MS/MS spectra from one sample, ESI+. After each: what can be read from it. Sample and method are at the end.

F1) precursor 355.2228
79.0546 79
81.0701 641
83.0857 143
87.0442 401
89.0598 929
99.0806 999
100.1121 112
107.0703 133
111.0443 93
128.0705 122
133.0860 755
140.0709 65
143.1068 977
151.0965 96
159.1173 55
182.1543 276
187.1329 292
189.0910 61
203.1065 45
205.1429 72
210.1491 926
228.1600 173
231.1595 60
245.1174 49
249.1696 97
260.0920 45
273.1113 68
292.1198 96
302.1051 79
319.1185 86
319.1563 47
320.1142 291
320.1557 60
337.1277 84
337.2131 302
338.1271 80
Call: Best ion formula, uncertain: C18H31N2O5+. Estimated probability 0.82. Eluted at 4.5 min.
Peak assignments: m/z 79.0546 C6H7+ | m/z 81.0701 C6H9+ | m/z 83.0857 C6H11+ | m/z 87.0442 C4H7O2+ | m/z 99.0806 C6H11O+ | m/z 100.1121 C6H14N+ | m/z 107.0703 C4H11O3+ | m/z 111.0443 C6H7O2+ | m/z 128.0705 C6H10NO2+ | m/z 140.0709 C7H10NO2+ | m/z 143.1068 C8H15O2+ | m/z 151.0965 C6H15O4+ | m/z 159.1173 C12H15+ | m/z 182.1543 C11H20NO+ | m/z 187.1329 C10H19O3+ | m/z 189.0910 C12H13O2+ | m/z 205.1429 C10H21O4+ | m/z 210.1491 C12H20NO2+ | m/z 228.1600 C12H22NO3+ | m/z 231.1595 C12H23O4+ | m/z 245.1174 C15H17O3+ | m/z 249.1696 C12H25O5+ | m/z 337.2131 C18H29N2O4+ loss of H2O

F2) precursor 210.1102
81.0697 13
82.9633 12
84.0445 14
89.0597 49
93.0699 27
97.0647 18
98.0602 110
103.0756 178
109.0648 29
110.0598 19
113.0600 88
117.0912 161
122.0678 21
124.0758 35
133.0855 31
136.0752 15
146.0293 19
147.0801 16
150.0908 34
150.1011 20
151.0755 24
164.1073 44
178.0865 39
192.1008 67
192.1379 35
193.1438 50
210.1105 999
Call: The ion is C9H17NNaO3+. This ion alone may not settle the call. Estimated probability 0.98. Eluted at 4.2 min.
Peak assignments: m/z 81.0697 C6H9+ | m/z 84.0445 C4H6NO+ | m/z 89.0597 C4H9O2+ | m/z 93.0699 C7H9+ | m/z 97.0647 C6H9O+ | m/z 98.0602 C5H8NO+ | m/z 103.0756 C5H11O2+ | m/z 109.0648 C7H9O+ | m/z 110.0598 C6H8NO+ | m/z 113.0600 C6H9O2+ loss of C3H8NNaO | m/z 117.0912 C6H13O2+ loss of C3H4NNaO | m/z 124.0758 C7H10NO+ loss of C2H7NaO2 | m/z 133.0855 C6H13O3+ loss of C3H4NNa | m/z 136.0752 C8H10NO+ loss of CH7NaO2 | m/z 150.0908 C9H12NO+ loss of H5NaO2 | m/z 151.0755 C9H11O2+ loss of H6NNaO | m/z 210.1105 C9H17NNaO3+ precursor

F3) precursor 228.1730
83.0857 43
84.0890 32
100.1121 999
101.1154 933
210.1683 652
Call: No confident match or formula. Eluted at 3.2 min.

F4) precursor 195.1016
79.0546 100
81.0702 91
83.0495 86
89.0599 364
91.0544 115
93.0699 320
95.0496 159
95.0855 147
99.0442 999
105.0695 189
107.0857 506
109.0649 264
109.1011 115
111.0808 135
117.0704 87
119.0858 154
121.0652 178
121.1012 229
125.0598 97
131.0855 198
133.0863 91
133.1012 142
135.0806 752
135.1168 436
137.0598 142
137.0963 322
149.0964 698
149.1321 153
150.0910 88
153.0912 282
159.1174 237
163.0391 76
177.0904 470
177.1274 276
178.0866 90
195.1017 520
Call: The ion is C11H15O3+. May be an in-source fragment. Estimated probability 0.92. Eluted at 4.3 min.
Peak assignments: m/z 79.0546 C6H7+ | m/z 81.0702 C6H9+ | m/z 83.0495 C5H7O+ | m/z 91.0544 C7H7+ | m/z 93.0699 C7H9+ | m/z 95.0496 C6H7O+ | m/z 95.0855 C7H11+ | m/z 99.0442 C5H7O2+ loss of C6H8O | m/z 105.0695 C8H9+ loss of C3H6O3 | m/z 107.0857 C8H11+ loss of C3H4O3 | m/z 109.0649 C7H9O+ loss of C4H6O2 | m/z 109.1011 C8H13+ loss of C3H2O3 | m/z 111.0808 C7H11O+ loss of C4H4O2 | m/z 117.0704 C9H9+ loss of C2H6O3 | m/z 119.0858 C9H11+ loss of C2H4O3 | m/z 121.0652 C8H9O+ loss of C3H6O2 | m/z 121.1012 C9H13+ loss of C2H2O3 | m/z 125.0598 C7H9O2+ loss of C4H6O | m/z 131.0855 C10H11+ loss of CH2O2 + H2O | m/z 133.1012 C10H13+ loss of CH2O3 | m/z 135.0806 C9H11O+ loss of C2H4O2 | m/z 137.0598 C8H9O2+ loss of C3H6O | m/z 137.0963 C9H13O+ loss of C2H2O2 | m/z 149.0964 C10H13O+ loss of CH2O2 | m/z 153.0912 C9H13O2+ loss of C2H2O | m/z 177.0904 C11H13O2+ loss of H2O | m/z 195.1017 C11H15O3+ precursor

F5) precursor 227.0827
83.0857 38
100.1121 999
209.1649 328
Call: Not annotated. Eluted at 3.0 min.

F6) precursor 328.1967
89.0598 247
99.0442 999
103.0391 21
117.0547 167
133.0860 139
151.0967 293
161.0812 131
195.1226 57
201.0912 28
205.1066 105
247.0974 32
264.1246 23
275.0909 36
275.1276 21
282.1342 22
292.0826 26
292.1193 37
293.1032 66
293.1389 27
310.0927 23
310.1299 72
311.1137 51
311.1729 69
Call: Likely formula C13H26O8 ([M+NH4]+, ion C13H30NO8+). Estimated probability 0.97. Eluted at 3.3 min.
Peak assignments: m/z 89.0598 C4H9O2+ | m/z 99.0442 C5H7O2+ | m/z 117.0547 C5H9O3+ | m/z 133.0860 C6H13O3+ | m/z 151.0967 C6H15O4+ | m/z 161.0812 C7H13O4+ | m/z 195.1226 C8H19O5+

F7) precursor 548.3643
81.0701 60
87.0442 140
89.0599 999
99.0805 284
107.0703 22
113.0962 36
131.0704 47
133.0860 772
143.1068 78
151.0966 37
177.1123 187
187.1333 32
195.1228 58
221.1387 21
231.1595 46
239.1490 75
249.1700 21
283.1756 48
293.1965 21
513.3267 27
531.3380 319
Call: Level 3: related to the [M+NH4]+ ion of dodecaethylene glycol, OCCOCCOCCOCCOCCOCCOCCOCCOCCOCCOCCOCCO, with -O (-15.9949 Da). So [M+NH4]+ of C24H50O12. The link is tentative. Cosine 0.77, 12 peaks. Eluted at 5.3 min.
Peak assignments: m/z 87.0442 C4H7O2+ | m/z 89.0599 C4H9O2+ | m/z 131.0704 C6H11O3+ | m/z 133.0860 C6H13O3+ | m/z 177.1123 C8H17O4+ | m/z 221.1387 C10H21O5+ | m/z 249.1700 C12H25O5+ | m/z 293.1965 C14H29O6+ | m/z 531.3380 C24H51O12+ loss of NH3

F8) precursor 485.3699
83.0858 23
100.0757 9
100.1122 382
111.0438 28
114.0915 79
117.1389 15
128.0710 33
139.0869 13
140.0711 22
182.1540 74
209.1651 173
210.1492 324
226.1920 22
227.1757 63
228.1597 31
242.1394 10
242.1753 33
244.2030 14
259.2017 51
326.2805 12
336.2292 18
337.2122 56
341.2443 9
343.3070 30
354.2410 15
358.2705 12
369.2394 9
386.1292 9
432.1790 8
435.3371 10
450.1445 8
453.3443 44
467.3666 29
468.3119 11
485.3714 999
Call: Likely formula C25H48N4O5 ([M+H]+, ion C25H49N4O5+). Class: Carboxylic acids and derivatives. Estimated probability 0.98. Eluted at 4.6 min.
Peak assignments: m/z 83.0858 C6H11+ | m/z 100.1122 C6H14N+ | m/z 111.0438 C6H7O2+ | m/z 114.0915 C6H12NO+ | m/z 128.0710 C6H10NO2+ | m/z 140.0711 C7H10NO2+ | m/z 182.1540 C11H20NO+ | m/z 209.1651 C12H21N2O+ | m/z 210.1492 C12H20NO2+ | m/z 226.1920 C12H24N3O+ | m/z 227.1757 C12H23N2O2+ | m/z 228.1597 C12H22NO3+ | m/z 242.1753 C13H24NO3+ | m/z 259.2017 C13H27N2O3+ | m/z 343.3070 C18H39N4O2+ | m/z 453.3443 C24H45N4O4+ loss of CH4O | m/z 485.3714 C25H49N4O5+ precursor

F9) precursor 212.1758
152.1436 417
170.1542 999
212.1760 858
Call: Likely formula C11H21N3O ([M+H]+, ion C11H22N3O+). Estimated probability 0.82. Eluted at 5.4 min.
Peak assignments: m/z 152.1436 C10H18N+ loss of CH4N2O | m/z 170.1542 C10H20NO+ loss of CH2N2 | m/z 212.1760 C11H22N3O+ precursor

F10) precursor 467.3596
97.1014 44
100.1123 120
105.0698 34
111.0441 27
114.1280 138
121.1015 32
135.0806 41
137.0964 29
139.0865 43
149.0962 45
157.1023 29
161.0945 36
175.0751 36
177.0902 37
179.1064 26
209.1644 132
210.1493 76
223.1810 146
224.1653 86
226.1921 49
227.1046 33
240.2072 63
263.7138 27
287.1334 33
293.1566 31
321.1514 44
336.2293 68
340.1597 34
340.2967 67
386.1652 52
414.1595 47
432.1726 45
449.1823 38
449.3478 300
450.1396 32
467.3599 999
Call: Likely formula C25H46N4O4 ([M+H]+, ion C25H47N4O4+). Class: Lactams. Estimated probability 0.81. Eluted at 5.2 min.
Peak assignments: m/z 97.1014 C7H13+ | m/z 100.1123 C6H14N+ | m/z 105.0698 C8H9+ | m/z 111.0441 C6H7O2+ | m/z 114.1280 C7H16N+ | m/z 121.1015 C9H13+ | m/z 135.0806 C9H11O+ | m/z 137.0964 C9H13O+ | m/z 139.0865 C7H11N2O+ | m/z 149.0962 C10H13O+ | m/z 157.1023 C12H13+ | m/z 161.0945 C9H11N3+• | m/z 175.0751 C11H11O2+ | m/z 177.0902 C9H11N3O+• | m/z 179.1064 C11H15O2+ | m/z 209.1644 C12H21N2O+ | m/z 210.1493 C12H20NO2+ | m/z 223.1810 C13H23N2O+ | m/z 224.1653 C13H22NO2+ | m/z 226.1921 C12H24N3O+ | m/z 227.1046 C13H13N3O+• | m/z 240.2072 C13H26N3O+ | m/z 336.2293 C18H30N3O3+ | m/z 340.2967 C19H38N3O2+ | m/z 449.3478 C25H45N4O3+ loss of H2O | m/z 467.3599 C25H47N4O4+ precursor

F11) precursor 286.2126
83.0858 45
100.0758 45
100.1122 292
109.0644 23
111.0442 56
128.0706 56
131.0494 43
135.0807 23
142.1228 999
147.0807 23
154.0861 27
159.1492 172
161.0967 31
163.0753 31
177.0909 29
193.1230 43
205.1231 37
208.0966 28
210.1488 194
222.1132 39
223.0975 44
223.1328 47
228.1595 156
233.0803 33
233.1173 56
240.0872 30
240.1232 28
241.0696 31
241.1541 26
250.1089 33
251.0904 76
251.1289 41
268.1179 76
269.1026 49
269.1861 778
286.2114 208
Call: Likely formula C14H27N3O3 ([M+H]+, ion C14H28N3O3+). Estimated probability 0.84. Eluted at 3.3 min.
Peak assignments: m/z 83.0858 C6H11+ | m/z 100.0758 C5H10NO+ | m/z 100.1122 C6H14N+ | m/z 111.0442 C6H7O2+ | m/z 128.0706 C6H10NO2+ | m/z 131.0494 C9H7O+ | m/z 142.1228 C8H16NO+ | m/z 159.1492 C8H19N2O+ | m/z 193.1230 C12H17O2+ loss of C2H11N3O | m/z 210.1488 C12H20NO2+ loss of C2H8N2O | m/z 228.1595 C12H22NO3+ loss of C2H6N2 | m/z 269.1861 C14H25N2O3+ loss of NH3 | m/z 286.2114 C14H28N3O3+ precursor

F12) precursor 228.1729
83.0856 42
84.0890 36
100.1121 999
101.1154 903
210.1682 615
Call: Not annotated. Eluted at 3.0 min.

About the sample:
Source given for the study: environmental samples
MS platform: Q Exactive
Material: reef water dissolved organic matter
Setting: coral reef
Study: Moorea2021 Diel PearlJam Recharge
